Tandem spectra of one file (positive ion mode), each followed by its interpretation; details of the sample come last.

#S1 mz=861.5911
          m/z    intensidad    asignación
       87.044           104     C4H7O2+
       89.060           252     C4H9O2+
      133.086            91
      171.138            63   C10H19O2+
      183.109            60
      227.201           259   C14H27O2+
      240.762            57
      609.570            65
      642.237            69
      861.595           999   precursor
Interpretation: Likely formula C44H86O14 ([M+Na]+, ion C44H86NaO14+). Another ion of the same compound would help confirm this. (p = 0.92). Eluted at 9.2 min.

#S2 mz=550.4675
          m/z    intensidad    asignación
       57.070            49       C4H9+
       71.086            37
       85.101            33
       89.060            88
      133.086            23
      171.138           291   C10H19O2+
      199.169           999   C12H23O2+
      200.173            54
      227.201           110   C14H27O2+
      228.205            22
Interpretation: Tentative composition C30H64NO7+. Another ion of the same compound would help confirm this. (p = 0.63). Eluted at 9.4 min.

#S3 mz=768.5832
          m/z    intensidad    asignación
       57.070            44       C4H9+
       71.086            31
       89.060            30
       95.085            31
      171.138           289   C10H19O2+
      199.169           999   C12H23O2+
      200.173            51
      227.201           977   C14H27O2+
      228.204            63
      255.232           256   C16H31O2+
Interpretation: Likely formula C40H78O12 ([M+NH4]+, ion C40H82NO12+). Likely class: Glycerolipids. (p = 0.99). Eluted at 9.3 min.
Ranked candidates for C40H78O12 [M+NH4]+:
  CCCCCCCCCCCC(=O)OCCOCCOCCOCCOCCOCCOCCOCCOCCOC(=O)CCCCCCCCC 44%
  CCCCCCCCCCCCCC(=O)OCCOCCOCCOCCOCCOCCOCCOCCOCCOC(=O)CCCCCCC (in silico) 8%
  other 48%

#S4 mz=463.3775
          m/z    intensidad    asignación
       57.070           463       C4H9+
       69.070           277       C5H9+
       71.086           471      C5H11+
       85.101           253      C6H13+
      127.075           730    C7H11O2+
      139.075           999    C8H11O2+
      177.092           280   C11H13O2+
      319.298           233
      417.374           246 C28H49O2+ (loss of CH2O2)
      445.369           378 C29H49O3+ (loss of H2O)
Interpretation: Composition C29H51O4+; not identified further. (p = 0.98). Eluted at 9.2 min.

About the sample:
Organism or sample type: Homo sapiens
MS platform: Q Exactive
Extract: 50% methanol
Material: feces
Method: C18 RP-UHPLC Q Exactive positive
Swab type: S1
Title: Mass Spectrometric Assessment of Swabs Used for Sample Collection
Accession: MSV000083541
